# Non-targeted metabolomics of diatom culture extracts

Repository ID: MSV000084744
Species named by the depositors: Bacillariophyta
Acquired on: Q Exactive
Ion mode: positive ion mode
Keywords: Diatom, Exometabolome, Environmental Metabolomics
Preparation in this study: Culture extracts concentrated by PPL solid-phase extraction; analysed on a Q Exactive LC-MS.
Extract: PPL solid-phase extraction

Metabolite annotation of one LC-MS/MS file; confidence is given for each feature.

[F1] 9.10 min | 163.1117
(91.055, 0.244) [C7H7+ loss of C4H8O]
(105.070, 0.074) [C8H9+ loss of C3H6O]
(116.062, 0.070)
(121.065, 0.067) [C8H9O+ loss of C3H6]
(129.070, 0.077) [C10H9+ loss of CH6O]
(131.086, 1.000) [C10H11+ loss of CH4O]
(133.101, 0.048)
(135.080, 0.133)
(163.112, 0.331) [C11H15O+ precursor]
-> The ion is C11H15O+. Confidence 1.00.

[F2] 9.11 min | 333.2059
(83.050, 0.569) [C5H7O+]
(85.065, 0.549) [C5H9O+]
(105.070, 0.726) [C8H9+]
(107.086, 0.535) [C8H11+]
(109.065, 0.528) [C7H9O+]
(111.081, 0.589) [C7H11O+]
(119.086, 0.589) [C9H11+]
(121.101, 0.776)
(147.080, 0.973) [C10H11O+]
(149.096, 1.000)
(153.091, 0.817) [C9H13O2+]
(157.101, 0.910) [C12H13+]
(175.112, 0.591) [C12H15O+]
(179.107, 0.958) [C11H15O2+]
-> The ion is C20H29O4+. Confidence 1.00.

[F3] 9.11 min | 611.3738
(93.070, 0.321) [C7H9+]
(95.050, 0.343) [C6H7O+]
(105.070, 0.348) [C8H9+]
(107.086, 0.413) [C8H11+]
(119.086, 0.429) [C9H11+]
(121.101, 0.382)
(133.101, 1.000)
(135.081, 0.335)
(145.101, 0.378)
(149.096, 0.706)
(153.091, 0.478)
(157.101, 0.383) [C12H13+]
(171.117, 0.378) [C13H15+]
(611.368, 0.373) [C40H51O5+ precursor]
-> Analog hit: Astaxanthin | CC(C=CC=C(C)C=CC1C(C)C(=O)C(=O)CC1(C)C)=CC=CC=C(C)C=CC=C(C)C=CC1C(C)C(=O)C(=O)CC1(C)C | [M+H]+ | delta +13.9793 | +O -H2. (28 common, 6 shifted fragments) Likely C40H50O5, observed as [M+H]+. The link is tentative.

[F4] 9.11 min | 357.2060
(75.045, 0.417) [C3H7O2+]
(83.050, 0.300) [C5H7O+]
(93.070, 0.270) [C7H9+]
(119.086, 0.272) [C9H11+]
(121.065, 0.270) [C8H9O+]
(121.101, 0.318)
(123.081, 0.286)
(135.080, 0.270)
(137.096, 0.283) [C9H13O+]
(149.096, 0.463)
(165.091, 0.285) [C10H13O2+]
(241.122, 0.264) [C16H17O2+]
(325.180, 0.395) [C21H25O3+ loss of CH4O]
(357.206, 1.000) [C22H29O4+ precursor]
-> The ion is C22H29O4+. Confidence 1.00.

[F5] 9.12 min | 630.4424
(95.050, 0.045) [C6H7O+]
(103.076, 0.128) [C5H11O2+]
(117.091, 0.100) [C6H13O2+]
(131.070, 1.000) [C6H11O3+]
(149.096, 0.047)
(175.133, 0.040) [C9H19O3+]
(189.112, 0.051) [C9H17O4+]
-> Likely formula C30H60O12 ([M+NH4]+, ion C30H64NO12+). Confidence 0.91.
Candidates for C30H60O12 [M+NH4]+, with the chance of each: CC(O)COC(C)COC(C)COC(C)COC(C)COC(C)COC(C)COC(C)COC(C)COC(C)C(=O)O (in silico) (0.09) | CC(O)COC(C)COC(C)COC(C)COC(C)COC(C)COC(C)COC(C)COC(C)COCCC(=O)O (0.06) | something else (0.85)

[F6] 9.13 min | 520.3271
(83.050, 0.200) [C5H7O+]
(95.050, 0.517) [C6H7O+]
(111.081, 0.240) [C7H11O+]
(121.065, 0.232) [C8H9O+]
(133.101, 0.196)
(135.080, 0.208)
(149.096, 0.311)
(153.091, 0.792) [C9H13O2+]
(161.096, 1.000) [C11H13O+]
(187.112, 0.185) [C13H15O+]
(205.122, 0.446) [C13H17O2+]
(243.138, 0.184) [C16H19O2+]
(285.184, 0.216) [C19H25O2+]
(313.180, 0.630) [C20H25O3+]
-> Likely formula C29H42O7 ([M+NH4]+, ion C29H46NO7+). Confidence 0.94.
Candidates for C29H42O7 [M+NH4]+, with the chance of each: 3beta-Methoxy-2,3-dihydrowithaferin A, COC1CC(=O)C2(C)C3CCC4(C)C(C(C)C5CC(C)=C(CO)C(=O)O5)CCC4C3CC3OC32C1O (0.10) | Spirofungin A, CC(C=CC(O)C(C)C=CC(=O)O)=CCC1OC2(CCC(C)C(C=CC(C)=CC(=O)O)O2)CCC1C (0.06) | something else (0.84)

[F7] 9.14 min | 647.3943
(83.050, 0.510) [C5H7O+]
(93.070, 0.546) [C7H9+]
(95.050, 0.705) [C6H7O+]
(105.070, 0.547) [C8H9+]
(107.086, 0.648) [C8H11+]
(119.086, 0.704) [C9H11+]
(121.101, 0.766)
(133.101, 0.689)
(135.081, 0.519)
(145.101, 0.566)
(149.096, 1.000)
(157.101, 0.537) [C12H13+]
(167.107, 0.558) [C10H15O2+]
(171.117, 0.554) [C13H15+]
-> Tentative composition C40H55O7+. Confidence 0.56.

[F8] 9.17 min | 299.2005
(93.070, 0.307) [C7H9+]
(117.070, 0.300) [C9H9+]
(119.086, 0.268) [C9H11+]
(129.070, 0.296) [C10H9+]
(131.085, 0.222) [C10H11+]
(143.085, 0.428) [C11H11+]
(145.101, 0.491)
(157.101, 0.769) [C12H13+]
(159.117, 0.333) [C12H15+]
(171.117, 0.316) [C13H15+]
(185.132, 0.350) [C14H17+]
(197.132, 0.230) [C15H17+]
(281.189, 0.237)
(299.200, 1.000) [C20H27O2+ precursor]
-> The ion is C20H27O2+. Confidence 1.00.

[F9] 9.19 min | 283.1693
(95.050, 0.332) [C6H7O+]
(105.070, 0.267) [C8H9+]
(109.101, 1.000) [C8H13+]
(119.086, 0.278) [C9H11+]
(121.101, 0.205)
(149.096, 0.219)
(159.117, 0.213) [C12H15+]
(171.117, 0.221) [C13H15+]
(187.112, 0.784) [C13H15O+ loss of C6H8O]
(199.112, 0.383) [C14H15O+ loss of C5H8O]
(219.174, 0.269)
(237.184, 0.364)
(255.174, 0.208) [C18H23O+ loss of CO]
(283.168, 0.918) [C19H23O2+ precursor]
-> The ion is C19H23O2+. Confidence 1.00.

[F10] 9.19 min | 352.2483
(93.070, 0.300) [C7H9+]
(119.086, 0.417) [C9H11+]
(131.086, 0.284) [C10H11+]
(133.101, 0.294)
(145.101, 0.431)
(157.101, 0.468) [C12H13+]
(159.117, 0.316) [C12H15+]
(171.117, 0.355) [C13H15+]
(183.117, 0.325) [C14H15+]
(197.132, 0.314)
(201.127, 0.310)
(215.143, 0.341)
(281.190, 0.462) [C20H25O+ loss of H9NO3]
(299.200, 1.000) [C20H27O2+ loss of 2 H2O + NH3]
-> Likely formula C20H30O4 ([M+NH4]+, ion C20H34NO4+). Confidence 0.99.

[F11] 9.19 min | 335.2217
(93.070, 0.279) [C7H9+]
(95.086, 0.292) [C7H11+]
(107.086, 0.299) [C8H11+]
(119.086, 0.344) [C9H11+]
(121.101, 0.272)
(145.101, 0.304)
(157.101, 0.299) [C12H13+]
(159.117, 0.273) [C12H15+]
(171.117, 0.311) [C13H15+]
(235.132, 0.269)
(281.190, 0.380) [C20H25O+ loss of 3 H2O]
(299.200, 1.000) [C20H27O2+ loss of 2 H2O]
(317.211, 0.434) [C20H29O3+ loss of H2O]
(335.220, 0.434) [C20H31O4+ precursor]
-> The ion is C20H31O4+. Confidence 1.00.

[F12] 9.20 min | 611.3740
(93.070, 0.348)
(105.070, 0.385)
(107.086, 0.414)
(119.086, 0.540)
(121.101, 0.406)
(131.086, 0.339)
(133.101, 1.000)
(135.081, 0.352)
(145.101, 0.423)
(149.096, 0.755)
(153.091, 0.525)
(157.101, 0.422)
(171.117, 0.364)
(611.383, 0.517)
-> Not annotated.

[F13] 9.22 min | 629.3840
(83.050, 0.446) [C5H7O+]
(95.050, 0.535) [C6H7O+]
(105.070, 0.480) [C8H9+]
(107.086, 0.462) [C8H11+]
(119.086, 0.665) [C9H11+]
(121.101, 0.634)
(133.101, 0.679)
(135.081, 0.452)
(145.101, 0.476)
(149.096, 1.000)
(153.091, 0.441) [C9H13O2+]
(157.101, 0.464) [C12H13+]
(171.117, 0.454) [C13H15+]
(629.375, 0.447)
-> Likely formula C40H52O6 ([M+H]+, ion C40H53O6+). Confidence 0.93.

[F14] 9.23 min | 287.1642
(83.050, 0.556) [C5H7O+]
(107.049, 0.049) [C7H7O+]
(137.096, 0.188) [C9H13O+]
(149.060, 1.000) [C9H9O2+]
(177.091, 0.072) [C11H13O2+]
(189.091, 0.075) [C12H13O2+ loss of C6H10O]
(203.070, 0.049) [C12H11O3+ loss of C6H12]
(203.106, 0.196) [C13H15O2+ loss of C5H8O]
(205.122, 0.090) [C13H17O2+ loss of C5H6O]
(231.101, 0.089) [C14H15O3+ loss of C4H8]
(245.153, 0.232) [C16H21O2+ loss of C2H2O]
(287.164, 0.685) [C18H23O3+ precursor]
-> The ion is C18H23O3+. May be an in-source fragment. Confidence 1.00.

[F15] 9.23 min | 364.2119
(107.049, 0.242) [C7H7O+]
(107.086, 0.158) [C8H11+]
(125.023, 0.115) [C6H5O3+]
(125.096, 0.209) [C8H13O+]
(187.075, 0.165) [C12H11O2+]
(203.070, 0.130) [C12H11O3+]
(205.086, 0.577) [C12H13O3+]
(227.107, 0.236)
(269.154, 0.167) [C18H21O2+ loss of C2H9NO3]
(271.133, 0.538) [C17H19O3+ loss of C3H11NO2]
(289.143, 0.554) [C17H21O4+ loss of C3H9NO]
(311.164, 0.173) [C20H23O3+ loss of 2 H2O + NH3]
(329.175, 1.000) [C20H25O4+ loss of H2O + NH3]
(347.185, 0.339) [C20H27O5+ loss of NH3]
-> Likely formula C20H26O5 ([M+NH4]+, ion C20H30NO5+). Confidence 0.98.

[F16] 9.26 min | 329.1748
(93.070, 0.500) [C7H9+]
(99.044, 0.726) [C5H7O2+]
(105.070, 0.507) [C8H9+]
(119.086, 1.000) [C9H11+]
(121.101, 0.499)
(133.101, 0.585)
(145.101, 0.530)
(157.101, 0.440) [C12H13+]
(161.096, 0.453) [C11H13O+]
(163.112, 0.843) [C11H15O+]
(195.117, 0.497) [C15H15+]
(209.132, 0.563) [C16H17+]
(251.179, 0.640) [C19H23+ loss of CH2O4]
(311.200, 0.511)
-> The ion is C20H25O4+. Confidence 1.00.

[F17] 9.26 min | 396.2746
(107.086, 0.854) [C8H11+]
(111.080, 0.185) [C7H11O+]
(119.085, 0.175) [C9H11+]
(125.096, 0.166) [C8H13O+]
(131.085, 1.000) [C10H11+]
(149.096, 0.666)
(150.104, 0.282) [C10H14O+•]
(153.091, 0.299) [C9H13O2+]
(163.111, 0.565) [C11H15O+]
(167.106, 0.758) [C10H15O2+]
(171.116, 0.190) [C13H15+]
(199.111, 0.191) [C14H15O+]
(283.168, 0.168)
(315.195, 0.537)
-> Likely formula C22H34O5 ([M+NH4]+, ion C22H38NO5+). Confidence 0.94.

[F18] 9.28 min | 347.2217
(91.055, 0.184) [C7H7+]
(107.086, 1.000) [C8H11+]
(119.086, 0.370) [C9H11+]
(125.096, 0.345) [C8H13O+]
(131.086, 0.606) [C10H11+]
(135.080, 0.179)
(139.112, 0.185) [C9H15O+]
(147.080, 0.388) [C10H11O+]
(149.096, 0.411)
(153.091, 0.193) [C9H13O2+]
(163.112, 0.363) [C11H15O+]
(167.107, 0.869) [C10H15O2+]
(171.117, 0.204) [C13H15+]
(199.112, 0.194) [C14H15O+]
-> Likely formula C21H30O4 ([M+H]+, ion C21H31O4+). Confidence 0.86.

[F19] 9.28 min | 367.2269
(93.070, 0.197) [C7H9+]
(95.050, 0.215) [C6H7O+]
(105.070, 0.162) [C8H9+]
(107.086, 0.495) [C8H11+]
(123.081, 0.145)
(133.101, 0.561)
(135.117, 0.554) [C10H15+]
(143.086, 0.360) [C11H11+]
(145.101, 0.353)
(161.096, 0.521) [C11H13O+]
(179.107, 1.000) [C11H15O2+]
(187.112, 0.421) [C13H15O+]
(197.117, 0.417) [C11H17O3+]
(367.227, 0.770) [C24H31O3+ precursor]
-> The ion is C24H31O3+. Confidence 1.00.

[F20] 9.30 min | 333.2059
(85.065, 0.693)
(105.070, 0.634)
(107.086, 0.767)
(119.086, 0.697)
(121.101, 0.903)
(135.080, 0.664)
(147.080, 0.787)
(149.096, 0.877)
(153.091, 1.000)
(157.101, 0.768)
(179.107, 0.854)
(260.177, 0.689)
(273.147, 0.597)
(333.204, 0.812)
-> Unassigned.

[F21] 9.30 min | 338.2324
(133.101, 0.354)
(137.096, 0.174) [C9H13O+]
(147.117, 0.505) [C11H15+]
(161.096, 0.229) [C11H13O+]
(167.106, 0.248) [C10H15O2+]
(201.127, 0.207)
(203.143, 0.252) [C14H19O+]
(219.138, 0.311) [C14H19O2+]
(221.153, 1.000) [C14H21O2+]
(229.122, 0.317)
(245.153, 0.218) [C16H21O2+ loss of C3H11NO2]
(257.189, 0.231) [C18H25O+ loss of CH7NO3]
(285.184, 0.559) [C19H25O2+ loss of 2 H2O + NH3]
(303.195, 0.707)
-> Likely formula C19H28O4 ([M+NH4]+, ion C19H32NO4+). Confidence 0.99.

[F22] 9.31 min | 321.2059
(119.086, 0.109) [C9H11+]
(133.101, 0.224)
(145.101, 0.102)
(147.117, 0.355) [C11H15+]
(161.096, 0.102) [C11H13O+]
(167.107, 1.000) [C10H15O2+]
(171.117, 0.110) [C13H15+]
(203.143, 0.166) [C14H19O+]
(219.138, 0.096) [C14H19O2+]
(221.153, 0.423) [C14H21O2+]
(245.153, 0.100) [C16H21O2+ loss of C3H8O2]
(257.190, 0.100) [C18H25O+ loss of CH2O2 + H2O]
(285.185, 0.167) [C19H25O2+ loss of 2 H2O]
(303.195, 0.124) [C19H27O3+ loss of H2O]
-> Likely formula C19H28O4 ([M+H]+, ion C19H29O4+). Confidence 0.85.

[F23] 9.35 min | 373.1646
(83.050, 0.465) [C5H7O+]
(157.101, 0.396) [C12H13+]
(175.112, 0.365) [C12H15O+]
(187.112, 0.314) [C13H15O+]
(189.055, 0.373) [C11H9O3+]
(215.070, 0.928) [C13H11O3+]
(229.086, 0.318) [C14H13O3+]
(253.123, 0.289) [C17H17O2+]
(257.081, 0.351) [C15H13O4+]
(285.148, 0.287) [C18H21O3+ loss of C3H4O3]
(289.107, 1.000) [C16H17O5+ loss of C5H8O]
(299.128, 0.398) [C18H19O4+ loss of C3H6O2]
(341.138, 0.298) [C20H21O5+ loss of CH4O]
(373.163, 0.382) [C21H25O6+ precursor]
-> Tentative composition C21H25O6+. Confidence 0.84.

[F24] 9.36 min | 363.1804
(95.050, 0.183) [C6H7O+]
(107.086, 0.167) [C8H11+]
(109.065, 0.158) [C7H9O+]
(109.102, 0.166) [C8H13+]
(135.081, 0.171)
(149.096, 0.164)
(217.122, 1.000) [C14H17O2+]
(229.086, 0.203) [C14H13O3+]
(259.096, 0.196) [C15H15O4+]
(285.149, 0.370) [C18H21O3+ loss of C2H6O3]
(303.159, 0.510) [C18H23O4+ loss of C2H4O2]
(305.115, 0.446)
(313.144, 0.203) [C19H21O4+ loss of CH6O2]
(331.154, 0.313) [C19H23O5+ loss of CH4O]
-> Likely formula C20H26O6 ([M+H]+, ion C20H27O6+). Confidence 0.97.

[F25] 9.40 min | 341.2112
(107.086, 0.183) [C8H11+]
(157.101, 0.151) [C12H13+]
(173.096, 0.144) [C12H13O+]
(187.112, 0.164) [C13H15O+]
(209.132, 0.247) [C16H17+]
(211.112, 0.152) [C15H15O+]
(223.148, 0.361) [C17H19+]
(225.091, 0.214) [C15H13O2+]
(225.127, 0.134)
(225.163, 0.137)
(251.143, 0.561) [C18H19O+ loss of C4H10O2]
(267.121, 0.127)
(309.185, 0.185) [C21H25O2+ loss of CH4O]
(341.211, 1.000) [C22H29O3+ precursor]
-> The ion is C22H29O3+. Confidence 1.00.

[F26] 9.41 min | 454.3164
(75.045, 1.000) [C3H7O2+]
(107.086, 0.297) [C8H11+]
(121.101, 0.185)
(157.101, 0.227) [C12H13+]
(167.107, 0.390) [C10H15O2+]
(173.096, 0.433) [C12H13O+]
(185.096, 0.208) [C13H13O+]
(187.112, 0.255) [C13H15O+]
(209.132, 0.318) [C16H17+]
(223.148, 0.405) [C17H19+]
(225.127, 0.190) [C16H17O+]
(251.143, 0.505)
(309.185, 0.348)
(341.211, 0.876) [C22H29O3+]
-> Likely formula C25H40O6 ([M+NH4]+, ion C25H44NO6+). Confidence 0.95.

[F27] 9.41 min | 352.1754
(93.070, 0.138) [C7H9+]
(95.050, 0.113) [C6H7O+]
(97.065, 0.124) [C6H9O+]
(121.065, 0.580) [C8H9O+]
(123.081, 0.184)
(127.076, 0.162) [C7H11O2+]
(149.096, 0.096)
(151.075, 0.201) [C9H11O2+]
(177.091, 0.116) [C11H13O2+]
(183.102, 0.173) [C10H15O3+]
(199.096, 0.291) [C10H15O4+]
(227.128, 0.609) [C12H19O4+]
(334.165, 0.652) [C18H24NO5+ loss of H2O]
(352.176, 1.000) [C18H26NO6+ precursor]
-> The ion is C18H26NO6+. Confidence 0.99.

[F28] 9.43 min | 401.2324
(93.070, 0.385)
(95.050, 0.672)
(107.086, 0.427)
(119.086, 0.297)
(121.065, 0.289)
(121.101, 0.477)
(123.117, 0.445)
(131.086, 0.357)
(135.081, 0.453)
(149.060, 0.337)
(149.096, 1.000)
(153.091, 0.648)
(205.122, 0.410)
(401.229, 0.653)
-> No annotation.

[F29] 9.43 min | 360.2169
(97.029, 0.188) [C5H5O2+]
(109.102, 0.261) [C8H13+]
(159.080, 0.201) [C11H11O+]
(195.117, 0.163) [C15H15+]
(197.133, 0.167) [C15H17+]
(199.112, 0.434) [C14H15O+]
(213.127, 0.166) [C15H17O+]
(223.112, 0.216)
(225.127, 0.351) [C16H17O+]
(241.122, 1.000) [C16H17O2+]
(269.117, 0.816)
(279.231, 0.145)
(297.185, 0.699) [C20H25O2+ loss of CH5NO2]
(325.180, 0.548) [C21H25O3+ loss of H2O + NH3]
-> Likely formula C21H26O4 ([M+NH4]+, ion C21H30NO4+). Confidence 0.95.

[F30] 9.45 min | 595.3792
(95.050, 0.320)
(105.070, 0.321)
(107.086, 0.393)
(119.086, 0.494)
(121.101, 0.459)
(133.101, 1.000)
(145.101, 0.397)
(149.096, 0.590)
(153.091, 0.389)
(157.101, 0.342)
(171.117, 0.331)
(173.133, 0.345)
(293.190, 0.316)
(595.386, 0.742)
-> Unknown.

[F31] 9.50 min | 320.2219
(145.101, 0.221)
(155.085, 0.490) [C12H11+]
(161.096, 1.000) [C11H13O+]
(173.132, 0.143) [C13H17+]
(183.117, 0.279)
(189.127, 0.161) [C13H17O+]
(201.127, 0.248) [C14H17O+]
(211.112, 0.311)
(229.122, 0.801)
(247.133, 0.162) [C15H19O3+ loss of C4H11N]
(249.163, 0.222) [C19H21+ loss of H9NO3]
(267.174, 0.173) [C19H23O+ loss of 2 H2O + NH3]
(285.185, 0.729) [C19H25O2+ loss of H2O + NH3]
(303.195, 0.157) [C19H27O3+ loss of NH3]
-> Likely formula C19H26O3 ([M+NH4]+, ion C19H30NO3+). Confidence 0.99.

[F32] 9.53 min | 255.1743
(102.001, 0.273)
(107.086, 0.189) [C8H11+]
(119.086, 0.132) [C9H11+]
(121.101, 0.279)
(133.065, 0.532) [C9H9O+]
(149.096, 0.190)
(171.117, 0.163) [C13H15+ loss of C5H8O]
(195.117, 0.277) [C15H15+ loss of C3H8O]
(197.133, 0.242) [C15H17+ loss of C3H6O]
(209.133, 0.144) [C16H17+ loss of C2H6O]
(213.164, 0.142) [C16H21+ loss of C2H2O]
(214.126, 0.463)
(237.185, 0.168)
(255.174, 1.000) [C18H23O+ precursor]
-> The ion is C18H23O+. Confidence 0.94.

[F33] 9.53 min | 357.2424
(75.045, 1.000) [C3H7O2+]
(83.050, 0.082) [C5H7O+]
(105.070, 0.066) [C8H9+]
(107.086, 0.067) [C8H11+]
(109.101, 0.063) [C8H13+]
(119.086, 0.082) [C9H11+]
(121.101, 0.063)
(135.080, 0.065)
(143.086, 0.067) [C11H11+]
(145.101, 0.064)
(149.096, 0.077)
(209.133, 0.066) [C16H17+]
(247.169, 0.423) [C16H23O2+]
(357.243, 0.095) [C23H33O3+ precursor]
-> The ion is C23H33O3+. Confidence 0.97.
